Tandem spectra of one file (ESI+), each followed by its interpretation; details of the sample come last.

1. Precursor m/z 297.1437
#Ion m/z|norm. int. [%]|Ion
84.081|9|C5H10N+
88.039|15|C3H6NO2+
91.054|17|C7H7+
92.057|3|
114.066|3|
126.092|2|
130.086|6|C6H12NO2+
132.081|2|
150.091|100|C9H12NO+
151.095|5|
160.076|4|
167.118|7|C9H15N2O+
177.103|4|
178.086|5|C10H12NO2+
192.102|20|C11H14NO2+
195.113|7|C10H15N2O2+
206.081|11|C11H12NO3+
207.085|2|
209.128|7|C11H17N2O2+
213.123|24|C10H17N2O3+
219.113|4|
237.123|15|C12H17N2O3+
255.134|76|C12H19N2O4+
256.137|5|
279.134|2|
297.145|15|C14H21N2O5+ (precursor)
Interpretation: Tentative composition C14H21N2O5+. Eluted at 159 s.

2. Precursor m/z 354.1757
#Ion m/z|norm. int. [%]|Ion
55.055|9|C4H7+
69.070|3|
83.086|10|C6H11+
85.029|4|
97.101|66|C7H13+
98.104|2|
125.096|20|C8H13O+
143.107|100|C8H15O2+
144.110|4|
161.117|3|
207.065|2|
Interpretation: Ion C14H28NO9+, likely [M+NH4]+ of C14H24O9; structure open. Eluted at 159 s.

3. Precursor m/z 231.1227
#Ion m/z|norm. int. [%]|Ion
55.055|18|C4H7+
57.034|12|C3H5O+
67.054|8|C5H7+
69.070|16|C5H9+
70.065|6|
79.054|7|C6H7+
81.070|11|C6H9+
83.086|100|C6H11+
85.065|6|C5H9O+
86.096|13|
93.070|17|C7H9+
95.086|13|C7H11+
99.044|15|C5H7O2+
100.076|6|
107.086|14|C8H11+
111.080|53|C7H11O+
121.065|8|C8H9O+
121.101|7|C9H13+
129.091|9|C7H13O2+
131.085|7|C10H11+
133.101|8|C10H13+
135.117|23|C10H15+
139.075|10|C8H11O2+
149.096|9|C10H13O+
149.133|7|
157.086|29|C8H13O3+
159.117|5|
167.106|6|C10H15O2+
170.063|5|
175.097|67|C8H15O4+
177.128|7|
195.138|6|
212.074|7|
213.044|8|
213.112|38|C11H17O4+
231.123|31|C11H19O5+ (precursor)
Interpretation: Level 4: C11H18O5 | [M+H]+. Eluted at 159 s.

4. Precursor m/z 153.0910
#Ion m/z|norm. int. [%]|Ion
55.018|17|C3H3O+
55.055|7|C4H7+
56.965|3|
57.034|3|
67.055|7|C5H7+
69.070|9|C5H9+
71.049|3|
77.013|4|
79.054|20|C6H7+
81.070|17|C6H9+
83.049|3|
85.029|25|C4H5O2+
91.054|18|C7H7+
93.070|100|C7H9+
94.073|5|
95.049|4|C6H7O+
95.086|7|C7H11+
97.065|4|
97.101|8|C7H13+
107.049|5|C7H7O+
107.086|30|C8H11+
109.065|4|C7H9O+
109.101|7|C8H13+
110.060|2|
111.044|6|C6H7O2+
111.080|5|C7H11O+
111.968|2|
117.070|6|C9H9+
125.096|63|C8H13O+
126.099|3|
135.080|24|C9H11O+
135.117|5|
136.076|5|
153.091|12|C9H13O2+ (precursor)
Interpretation: Composition C9H13O2+; not identified further. Eluted at 161 s.

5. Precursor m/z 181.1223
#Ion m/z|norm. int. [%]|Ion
55.018|4|C3H3O+
67.055|2|
79.054|6|C6H7+
81.034|2|
81.070|4|
85.028|3|
91.054|6|C7H7+
93.070|26|C7H9+
94.065|2|
95.049|3|
105.034|30|
105.070|3|
106.037|10|
107.049|3|
107.086|14|C8H11+
117.070|4|C9H9+
119.086|4|
121.065|6|C8H9O+
121.101|100|C9H13+
122.104|5|
123.080|2|
125.096|7|C8H13O+
135.081|16|C9H11O+
135.117|12|C10H15+
136.075|2|
138.044|2|
145.101|7|C11H13+
153.102|4|
163.075|4|
163.112|10|C11H15O+
164.070|2|
181.122|8|C11H17O2+ (precursor)
Interpretation: Composition C11H17O2+; not identified further. Eluted at 162 s.

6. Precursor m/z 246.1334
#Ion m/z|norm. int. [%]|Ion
61.040|8|
69.070|9|C5H9+
71.086|19|C5H11+
81.070|7|C6H9+
84.045|35|C4H6NO+
86.060|9|C4H8NO+
86.096|100|C5H12N+
87.044|52|C4H7O2+
99.080|13|C6H11O+
102.055|25|C4H8NO2+
105.070|14|C8H9+
107.086|7|C8H11+
114.055|73|C5H8NO2+
115.039|35|C5H7O3+
119.086|7|C9H11+
121.101|14|C9H13+
130.050|79|C5H8NO3+
131.086|7|C10H11+
132.102|41|C6H14NO2+
133.101|9|C10H13+
135.117|8|C10H15+
145.101|10|
147.117|7|
148.060|62|C5H10NO4+
163.003|9|
163.112|19|
173.096|8|
182.117|88|C10H16NO2+
191.107|35|
192.110|12|
200.128|15|C10H18NO3+
209.117|11|
210.112|10|C11H16NO3+
211.133|8|
227.128|8|
228.123|21|C11H18NO4+
Interpretation: Ion C11H20NO5+, likely [M+H]+ of C11H19NO5; structure open. Likely class: Carboxylic acids and derivatives. Eluted at 162 s.
Ranked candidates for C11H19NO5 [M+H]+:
- 15% 2-(4-carboxybutanoylamino)-3-methylpentanoic acid, CCC(C)C(NC(=O)CCCC(=O)O)C(=O)O
- 85% not listed

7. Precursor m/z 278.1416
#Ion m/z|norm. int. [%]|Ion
58.066|3|
61.011|9|C2H5S+
67.055|2|
81.070|3|
91.054|6|C7H7+
93.070|6|C7H9+
95.086|14|C7H11+
101.023|4|C4H5O3+
105.070|2|
107.086|3|
109.101|8|C8H13+
119.086|49|C9H11+
121.101|3|
123.117|3|
133.101|2|
137.096|84|C9H13O+
138.099|4|
147.081|12|C10H11O+
149.097|2|
155.053|2|
155.107|14|C9H15O2+
165.091|51|C10H13O2+
166.095|2|
171.126|9|
173.063|6|C8H13O2S+
183.102|39|C10H15O3+
184.105|2|
189.055|5|
197.063|2|
201.112|38|C10H17O4+
207.102|2|
215.074|13|C10H15O3S+
243.102|2|
261.115|100|C12H21O4S+
262.120|6|
278.142|13|C12H24NO4S+ (precursor)
Interpretation: Composition C12H24NO4S+; not identified further. Eluted at 163 s.

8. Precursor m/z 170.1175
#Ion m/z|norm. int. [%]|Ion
55.018|2|
55.055|3|
67.055|5|C5H7+
69.070|2|
71.086|22|C5H11+
72.045|10|C3H6NO+
79.054|3|C6H7+
81.070|11|C6H9+
83.086|2|
89.071|2|
93.070|2|
95.013|2|
95.049|2|
95.086|12|C7H11+
96.089|2|
97.065|2|
97.101|4|C7H13+
100.039|79|C4H6NO2+
100.076|2|
105.070|2|
107.086|4|C8H11+
109.065|2|
109.101|6|C8H13+
114.055|3|
123.080|15|C8H11O+
123.117|10|
124.085|4|
124.120|2|
125.060|4|C7H9O2+
125.096|2|
128.070|2|
133.101|2|
142.123|7|C8H16NO+
151.076|5|
151.112|2|
170.118|100|C9H16NO2+ (precursor)
Interpretation: Composition C9H16NO2+; not identified further. Eluted at 164 s.

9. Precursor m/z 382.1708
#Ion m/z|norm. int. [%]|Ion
55.055|4|
69.070|2|
83.086|2|
85.029|3|
97.101|43|C7H13+
114.066|6|
123.117|2|
125.096|24|C8H13O+
141.018|2|
143.107|70|C8H15O2+
144.110|3|
146.060|9|
153.091|3|
171.102|51|C9H15O3+
172.105|2|
188.071|4|C11H10NO2+
189.112|100|C9H17O4+
190.115|5|
195.077|6|
206.081|6|C11H12NO3+
207.099|5|
Interpretation: Ion C15H28NO10+, likely [M+NH4]+ of C15H24O10; structure open. Eluted at 164 s.

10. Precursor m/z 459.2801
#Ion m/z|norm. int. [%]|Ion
87.044|8|C4H7O2+
89.060|100|C4H9O2+ from *CCOCCO
103.039|2|
107.070|2|
131.071|2|
133.086|52|C6H13O3+ from *CCOCCOCCO
177.112|12|C8H17O4+ from *CCOCCOCCOCCO
Interpretation: Best structure, with high confidence: decaethylene glycol, OCCOCCOCCOCCOCCOCCOCCOCCOCCOCCO (C20H42O11, [M+H]+). Eluted at 165 s.
Ranked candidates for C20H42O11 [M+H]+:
- 92% decaethylene glycol, OCCOCCOCCOCCOCCOCCOCCOCCOCCOCCO
- 8% not listed

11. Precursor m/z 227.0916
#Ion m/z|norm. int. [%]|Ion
67.055|9|C5H7+
79.054|12|C6H7+
81.034|17|C5H5O+
81.070|16|C6H9+
91.054|7|C7H7+
93.070|12|C7H9+
95.049|52|C6H7O+
97.065|10|C6H9O+
105.070|6|C8H9+
107.049|21|C7H7O+
107.086|12|C8H11+
109.028|25|C6H5O2+
109.065|10|C7H9O+
119.086|9|C9H11+
121.065|5|C8H9O+
121.101|39|C9H13+
123.044|50|C7H7O2+
125.060|7|C7H9O2+
127.039|11|C6H7O3+
131.086|24|C10H11+
135.117|14|
141.055|81|C7H9O3+
145.101|33|
149.096|15|C10H13O+
153.055|11|C8H9O3+
155.070|100|C8H11O3+
163.112|39|
167.070|15|C9H11O3+
167.107|5|
173.096|25|
181.122|12|
185.081|37|C9H13O4+
191.107|54|
195.065|13|C10H11O4+
209.117|13|
227.092|17|C11H15O5+ (precursor)
Interpretation: Composition C11H15O5+; not identified further. Eluted at 165 s.

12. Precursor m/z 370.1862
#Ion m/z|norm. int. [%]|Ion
60.081|2|
79.054|3|
85.029|7|C4H5O2+
88.039|8|C3H6NO2+
91.054|5|C7H7+
107.086|5|C8H11+
114.066|3|
130.065|2|
135.044|2|
144.066|35|C6H10NO3+
145.028|2|
149.060|3|
149.096|3|
163.039|7|C9H7O3+
176.071|2|
177.055|100|C10H9O3+
178.058|20|
195.099|4|
288.159|3|
306.169|4|
352.176|20|C18H26NO6+
370.184|3|C18H28NO7+ (precursor)
Interpretation: Ion C18H28NO7+, likely [M+H]+ of C18H27NO7; structure open. Eluted at 166 s.

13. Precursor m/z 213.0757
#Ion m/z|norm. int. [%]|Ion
55.055|5|C4H7+
67.055|6|C5H7+
69.034|6|C4H5O+
79.054|8|C6H7+
81.070|15|C6H9+
83.086|10|C6H11+
93.070|17|C7H9+
95.049|44|C6H7O+
95.085|11|C7H11+
97.065|7|C6H9O+
99.080|6|C6H11O+
105.070|5|C8H9+
107.086|21|C8H11+
109.028|10|C6H5O2+
111.044|5|C6H7O2+
111.080|6|C7H11O+
114.066|25|
121.065|12|C8H9O+
121.101|9|
123.044|60|C7H7O2+
125.060|6|C7H9O2+
127.039|12|C6H7O3+
131.085|8|
133.101|5|
135.080|7|C9H11O+
135.117|19|
141.055|100|C7H9O3+
149.096|25|
149.133|10|
153.055|11|C8H9O3+
171.065|48|C8H11O4+
177.091|12|
177.127|7|
195.100|6|
195.138|7|
213.077|9|C10H13O5+ (precursor)
Interpretation: Composition C10H13O5+; not identified further. Eluted at 166 s.

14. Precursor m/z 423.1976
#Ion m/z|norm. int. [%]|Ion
61.040|100|
81.070|9|C6H9+
85.029|3|
93.070|5|C7H9+
95.049|10|C6H7O+
95.086|3|
99.081|5|C6H11O+
105.070|2|
107.085|4|
109.101|4|C8H13+
119.085|3|
121.101|3|
123.117|17|C9H15+
125.096|6|C8H13O+
130.065|4|C9H8N+
133.101|7|C10H13+
135.117|2|
137.096|8|C9H13O+
141.018|4|
147.117|5|C11H15+
149.133|4|
151.112|8|C10H15O+
155.106|6|C9H15O2+
169.122|27|C10H17O2+
175.112|4|C12H15O+
177.127|3|
193.123|10|C12H17O2+
193.159|5|C13H21O+
194.126|2|
195.138|7|C12H19O2+
211.134|7|
211.169|24|C13H23O2+
212.172|6|
213.149|3|
229.049|4|C13H9O4+
247.130|12|
Interpretation: Composition C17H31N2O10+; not identified further. Another ion of the same compound would help confirm this. Eluted at 166 s.

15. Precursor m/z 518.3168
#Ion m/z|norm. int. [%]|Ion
59.050|3|
87.044|23|C4H7O2+
89.060|60|C4H9O2+
103.039|100|C4H7O3+
107.070|2|
114.066|6|
127.112|5|C8H15O+
131.070|9|C6H11O3+
133.086|49|C6H13O3+
147.065|14|C6H11O4+
163.097|2|
175.097|2|
177.112|12|C8H17O4+
191.091|5|C8H15O5+
207.123|5|C9H19O5+
222.114|3|
235.118|8|C10H19O6+
261.148|3|
264.122|4|C14H18NO4+
267.121|2|
275.074|2|
291.131|7|
473.257|9|
518.316|7|C22H48NO12+ (precursor)
Interpretation: Ion C22H48NO12+, likely [M+NH4]+ of C22H44O12; structure open. Likely class: Carboxylic acids and derivatives. Eluted at 167 s.
Ranked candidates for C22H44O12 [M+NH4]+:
- 20% CCOC(=O)COCCOCCOCCOCCOCCOCCOCCOCCOCCO (in silico)
- 3% COC(=O)CCOCCOCCOCCOCCOCCOCCOCCOCCOCCO
- 77% not listed

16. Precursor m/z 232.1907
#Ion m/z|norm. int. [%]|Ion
67.055|4|
69.070|6|C5H9+
70.065|4|C4H8N+
71.049|2|
79.054|2|
81.070|12|C6H9+
83.086|4|C6H11+
85.065|4|
91.054|2|
93.070|6|C7H9+
95.085|17|C7H11+
97.065|2|
97.101|2|
99.080|3|
105.070|4|C8H9+
107.086|5|C8H11+
109.101|4|
119.085|6|C9H11+
121.101|3|
123.080|3|
131.085|2|
133.101|6|C10H13+
135.117|8|C10H15+
137.132|4|C10H17+
149.132|4|C11H17+
159.117|3|
161.133|14|C12H17+
179.143|6|C12H19O+
186.091|2|
196.170|91|C12H22NO+
197.173|5|
214.180|100|C12H24NO2+
215.164|2|
215.184|5|
232.191|40|C12H26NO3+ (precursor)
Interpretation: Composition C12H26NO3+; not identified further. Eluted at 169 s.

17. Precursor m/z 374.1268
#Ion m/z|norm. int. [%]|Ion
56.050|2|
84.081|53|C5H10N+
85.028|3|
86.097|3|
102.091|100|C5H12NO+
103.095|2|
131.049|5|C9H7O+
149.060|8|C9H9O2+
193.086|8|C11H13O3+
276.159|4|C16H22NO3+
294.169|65|C16H24NO4+
295.173|7|
374.127|15|C16H24NO7S+ (precursor)
Interpretation: Ion C16H24NO7S+, likely [M+H]+ of C16H23NO7S; structure open. Eluted at 169 s.
Ranked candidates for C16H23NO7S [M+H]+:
- 46% O=C(CCCCc1ccc(O)c(OS(=O)(=O)O)c1)N1CCC(O)CC1
- 3% O=C(CCCCc1ccc(O)c(OS(=O)(=O)O)c1)N1CCCC(O)C1 (in silico)
- 51% not listed

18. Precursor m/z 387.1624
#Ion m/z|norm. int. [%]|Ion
60.081|3|
85.029|6|C4H5O2+
91.054|2|
93.070|2|
95.085|2|
103.039|7|C4H7O3+
105.070|2|
119.086|8|C9H11+
137.096|4|
147.080|7|C10H11O+
165.091|6|C10H13O2+
189.091|3|
193.159|2|
211.131|100|C10H20NaO3+
212.134|5|
387.163|70|C16H28NaO9+ (precursor)
Interpretation: Ion C16H28NaO9+, likely [M+Na]+ of C16H28O9; structure open. Eluted at 170 s.

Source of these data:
Organism: Homo sapiens
Instrument: Q Exactive
Material: urine
Method: C18 RP-UHPLC, positive mode, Q Exactive
Study: IIN - Seed Urine Data
